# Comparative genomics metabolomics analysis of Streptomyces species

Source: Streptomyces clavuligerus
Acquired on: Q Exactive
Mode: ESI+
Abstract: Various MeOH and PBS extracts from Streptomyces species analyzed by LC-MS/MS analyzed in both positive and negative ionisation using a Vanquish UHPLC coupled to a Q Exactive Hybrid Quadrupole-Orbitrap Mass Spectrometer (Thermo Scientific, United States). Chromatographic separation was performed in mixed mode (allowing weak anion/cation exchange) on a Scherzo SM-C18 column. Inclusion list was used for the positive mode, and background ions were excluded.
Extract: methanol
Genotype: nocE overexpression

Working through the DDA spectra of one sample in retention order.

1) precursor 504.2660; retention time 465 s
70.0658   41 (C4H8N+), 72.0814   71 (C4H10N+), 74.0607   14 (C3H8NO+), 84.0449   9 (C4H6NO+), 84.0813   10 (C5H10N+)
86.0970   100 (C5H12N+), 101.0714   6 (C4H9N2O+), 129.1024   17 (C6H13N2O+), 143.1179   38 (C7H15N2O+), 147.0765   5 (C5H11N2O3+)
155.1179   5 (C8H15N2O+), 157.0973   6 (C7H13N2O2+), 171.1127   15 (C8H15N2O2+), 173.0559   7 (C6H9N2O4+), 173.1285   27 (C8H17N2O2+)
183.1128   5 (C9H15N2O2+), 201.1234   20 (C9H17N2O3+), 215.1387   6 (C10H19N2O3+), 233.1136   7 (C9H17N2O5+), 233.1486   8
244.1290   17 (C10H18N3O4+), 254.1498   26 (C12H20N3O3+), 263.1389   7 (C14H19N2O3+), 272.1236   21, 272.1597   15
286.1395   6 (C12H20N3O5+), 325.2234   8, 353.2181   15
Annotation: Likely formula C21H37N5O9 ([M+H]+, ion C21H38N5O9+). Estimated probability 0.95.
Ranked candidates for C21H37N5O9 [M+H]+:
- CC(C)CC(NC(=O)C(CC(=O)O)NC(=O)CNC(=O)C(N)C(C)C)C(=O)NC(C(=O)O)C(C)O (in silico), p=11%
- none of these, p=89%

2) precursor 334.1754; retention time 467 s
70.0658   100 (C4H8N+), 71.0691   23, 72.0814   7 (C4H10N+), 84.0450   10 (C4H6NO+), 84.0813   7 (C5H10N+)
86.0970   25 (C5H12N+), 110.0716   7 (C5H8N3+), 116.0709   15 (C5H10NO2+), 120.0810   28 (C8H10N+), 121.0844   21
130.0651   8 (C9H8N+), 131.0688   6, 132.0809   10 (C9H10N+), 142.0863   6 (C7H12NO2+), 146.0600   5 (C9H8NO+)
147.0634   5, 187.1078   39 (C8H15N2O3+), 188.0711   10 (C11H10NO2+), 188.1113   35, 189.0740   16
190.0767   6, 206.1010   5, 218.1372   9, 246.1318   8, 271.1268   7
274.1913   5, 289.2021   24, 317.1318   6
Annotation: Likely formula C17H23N3O4 ([M+H]+, ion C17H24N3O4+). Estimated probability 0.95.

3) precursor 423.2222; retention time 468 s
70.0658   39 (C4H8N+), 72.0814   100 (C4H10N+), 74.0607   5 (C3H8NO+), 83.0610   7 (C4H7N2+), 84.0449   9 (C4H6NO+)
84.0813   13 (C5H10N+), 86.0970   58 (C5H12N+), 110.0716   12 (C5H8N3+), 116.0708   5 (C5H10NO2+), 120.0810   69 (C8H10N+)
129.1023   16 (C6H13N2O+), 132.1019   7 (C6H14NO2+), 136.0758   25 (C8H10NO+), 143.1179   28 (C7H15N2O+), 165.0544   6 (C9H9O3+)
166.0862   11 (C9H12NO2+), 171.1127   15 (C8H15N2O2+), 177.1022   11 (C10H13N2O+), 182.0811   16 (C9H12NO3+), 201.1233   6 (C9H17N2O3+)
205.0972   29 (C11H13N2O2+), 219.1339   8 (C9H19N2O4+), 242.1497   7 (C11H20N3O3+), 246.1235   5 (C13H16N3O2+), 253.1179   18 (C12H17N2O4+)
259.1443   7 (C15H19N2O2+), 304.1653   9 (C16H22N3O3+), 405.2152   7 (C20H29N4O5+ loss of H2O)
Annotation: Likely formula C20H30N4O6 ([M+H]+, ion C20H31N4O6+). Likely class: Polypeptides. Estimated probability 0.99.

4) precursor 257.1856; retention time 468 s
70.0658   23 (C4H8N+), 72.0815   8 (C4H10N+), 81.0453   9 (C4H5N2+), 82.0658   4 (C5H8N+), 84.0450   41 (C4H6NO+)
84.0813   10 (C5H10N+), 86.0606   4 (C4H8NO+), 86.0970   80 (C5H12N+), 98.0605   6 (C5H8NO+), 100.0761   6 (C5H10NO+)
107.0607   5 (C6H7N2+), 109.0763   13 (C6H9N2+), 110.0715   11, 116.0709   5 (C5H10NO2+), 120.0809   7 (C8H10N+)
125.0710   7 (C6H9N2O+), 126.0789   4, 129.0658   5 (C5H9N2O2+), 138.0914   3 (C8H12NO+), 142.0864   3 (C7H12NO2+)
146.1175   23 (C7H16NO2+), 195.1491   7 (C11H19N2O+ loss of C2H6O2), 197.1284   29 (C10H17N2O2+ loss of C3H8O), 221.1646   18 (C13H21N2O+ loss of 2 H2O), 229.1546   4 (C11H21N2O3+ loss of C2H4)
239.1752   38 (C13H23N2O2+ loss of H2O), 240.1593   11 (C13H22NO3+ loss of NH3), 257.1859   100 (precursor)
Annotation: Likely formula C13H24N2O3 ([M+H]+, ion C13H25N2O3+). Estimated probability 0.77.

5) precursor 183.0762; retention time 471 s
70.0294   24 (C3H4NO+), 70.0658   14 (C4H8N+), 72.0814   5, 80.0501   14 (C5H6N+), 82.0657   9 (C5H8N+)
84.0813   6 (C5H10N+ loss of C3HNO3), 94.0656   7 (C6H8N+ loss of C2H3NO3), 106.0655   29 (C7H8N+ loss of CH3NO3), 109.0764   20 (C6H9N2+ loss of C2H2O3), 113.9640   5
114.0552   18 (C5H8NO2+ loss of C3H3NO), 116.0709   15 (C5H10NO2+ loss of C3HNO), 123.0555   20 (C6H7N2O+ loss of C2H4O2), 123.0808   6, 124.0760   5 (C7H10NO+ loss of CHNO2)
135.0917   9, 137.0708   44 (C7H9N2O+ loss of CH2O2), 137.0961   5, 138.0914   5, 141.0658   10 (C6H9N2O2+ loss of C2H2O)
141.1021   14, 147.0916   9, 155.0811   5 (C7H11N2O2+ loss of CO), 165.0659   14 (C8H9N2O2+ loss of H2O), 165.1024   18
165.1386   8, 169.0606   8 (C7H9N2O3+ loss of CH2), 183.0766   100 (precursor)
Annotation: Composition C8H11N2O3+; not identified further. Estimated probability 0.99.

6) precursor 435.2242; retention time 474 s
70.0658   100 (C4H8N+), 72.0814   8 (C4H10N+), 74.0607   5 (C3H8NO+), 84.0450   3, 84.0813   6 (C5H10N+)
86.0970   12 (C5H12N+), 98.0605   6 (C5H8NO+), 100.0761   6 (C5H10NO+), 104.0532   4, 110.0715   3
116.0708   7 (C5H10NO2+), 120.0810   16 (C8H10N+), 127.0867   5 (C6H11N2O+), 144.0655   4, 145.0970   5 (C6H13N2O2+)
155.0813   4 (C7H11N2O2+), 171.0586   4, 173.0927   5 (C7H13N2O3+), 185.0382   4, 188.0705   4 (C11H10NO2+)
197.0380   3, 199.0539   3, 217.0641   8, 242.0592   3, 260.0701   3
263.1389   56 (C14H19N2O3+), 286.1039   7 (C11H16N3O6+), 360.1222   4
Annotation: Likely formula C21H30N4O6 ([M+H]+, ion C21H31N4O6+). Estimated probability 0.92.

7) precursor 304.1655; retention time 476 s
72.0815   96 (C4H10N+ valine immonium), 86.0970   3 (C5H12N+), 118.0654   3, 120.0809   3 (C8H10N+), 127.0867   5 (C6H11N2O+)
130.0651   3 (C9H8N+ indolylmethyl (quinolinium)), 132.0807   3 (C9H10N+), 144.0808   5 (C10H10N+), 146.0600   28 (C9H8NO+), 159.0918   6 (C10H11N2+ tryptophan immonium)
170.0601   3 (C11H8NO+), 188.0706   100 (C11H10NO2+), 205.0971   66 (C11H13N2O2+ loss of C5H9NO), 304.1651   15 (precursor)
Annotation: Neutral formula C16H21N3O3 ([M+H]+); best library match Val-trp, SMILES CC(C)C(N)C(=O)NC(Cc1c[nH]c2ccccc12)C(=O)O. Belongs to Organic acids and derivatives / Carboxylic acids and derivatives.

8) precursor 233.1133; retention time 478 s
70.0657   6 (C4H8N+), 86.0969   3, 90.0554   32 (C3H8NO2+), 98.0604   100 (C5H8NO+), 110.0603   16 (C6H8NO+)
138.0549   15, 142.0861   4 (C7H12NO2+ loss of C2H5NO3), 144.0654   60 (C6H10NO3+ loss of C3H7NO2), 156.0653   2 (C7H10NO3+ loss of C2H7NO2), 170.0810   58 (C8H12NO3+ loss of CH5NO2)
187.1077   4 (C8H15N2O3+ loss of CH2O2), 216.0864   7 (C9H14NO5+ loss of NH3), 233.1126   17 (precursor)
Annotation: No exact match. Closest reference: Gamma-Glutamylalanine, CC(NC(=O)CCC(N)C(=O)O)C(=O)O ([M+H]+ 219.0975), shifted by +14.0157 (+CH2). Likely C9H16N2O5, observed as [M+H]+. Reads as one more CH2 (methylated form or homolog). Treat the relationship as a lead only.

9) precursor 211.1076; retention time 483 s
70.0658   9 (C4H8N+), 86.0970   5 (C5H12N+), 94.0656   7 (C6H8N+), 95.0608   2, 97.0765   5 (C5H9N2+)
98.0605   4 (C5H8NO+), 135.0918   2, 137.1074   35 (C8H13N2+ loss of C2H2O3), 147.0916   3 (C9H11N2+ loss of CH2O2 + H2O), 165.1022   4 (C9H13N2O+ loss of CH2O2)
175.0866   4 (C10H11N2O+ loss of 2 H2O), 181.0970   4 (C9H13N2O2+ loss of CH2O), 183.1128   78 (C9H15N2O2+ loss of CO), 193.0973   7 (C10H13N2O2+ loss of H2O), 193.1342   3
211.1077   100 (precursor)
Annotation: Composition C10H15N2O3+; not identified further. Likely class: Carboxylic acids and derivatives. Estimated probability 0.98.

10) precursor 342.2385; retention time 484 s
70.0658   100 (C4H8N+), 86.0970   20 (C5H12N+), 98.0604   3 (C5H8NO+), 183.1492   13 (C10H19N2O+), 211.1441   12 (C11H19N2O2+)
229.1546   75 (C11H21N2O3+), 342.2389   14 (precursor)
Annotation: Neutral formula C17H31N3O4 ([M+H]+); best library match diprotin A, SMILES CCC(C)C(N)C(=O)N1CCCC1C(=O)NC(C(=O)O)C(C)CC. Stereochemistry is not determined. Class: Organic acids and derivatives > Carboxylic acids and derivatives.

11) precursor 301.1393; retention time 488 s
70.0658   36 (C4H8N+), 79.0548   3, 80.0501   33 (C5H6N+), 81.0704   29 (C6H9+), 82.0657   3
96.0812   7 (C6H10N+), 114.0552   11 (C5H8NO2+), 116.0709   67 (C5H10NO2+), 124.0759   83 (C7H10NO+), 142.0863   100 (C7H12NO2+)
160.0968   18 (C7H14NO3+), 186.0760   4, 255.1335   4 (C12H19N2O4+ loss of CH2O2), 283.1290   2, 301.1391   21 (precursor)
Annotation: Likely formula C13H20N2O6 ([M+H]+, ion C13H21N2O6+). Estimated probability 0.91.

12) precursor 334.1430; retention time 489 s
70.0658   7 (C4H8N+), 72.0814   10 (C4H10N+), 83.0498   4, 87.0269   5 (C4H7S+), 89.0425   2
98.0605   45 (C5H8NO+), 101.0601   14 (C5H9O2+), 110.0605   3, 116.0709   5 (C5H10NO2+), 128.0530   16 (C6H10NS+)
144.0656   21 (C6H10NO3+), 145.0795   5 (C6H13N2S+), 146.0634   17 (C6H12NOS+), 156.0475   3, 173.0746   4
174.0584   100 (C7H12NO2S+), 183.0764   5 (C8H11N2O3+), 191.0849   63 (C7H15N2O2S+), 201.0869   5 (C8H13N2O4+), 225.1055   8 (C11H17N2OS+)
271.1110   11 (C12H19N2O3S+ loss of CH5NO2), 300.1553   2, 316.1324   3, 334.1430   22 (precursor)
Annotation: Likely formula C13H23N3O5S ([M+H]+, ion C13H24N3O5S+). Likely class: Carboxylic acids and derivatives. Estimated probability 0.93.
Ranked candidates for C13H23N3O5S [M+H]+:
- CC1(C)SC(CNC(=O)CCCC(N)C(=O)O)NC1C(=O)O (in silico), p=18%
- none of these, p=82%
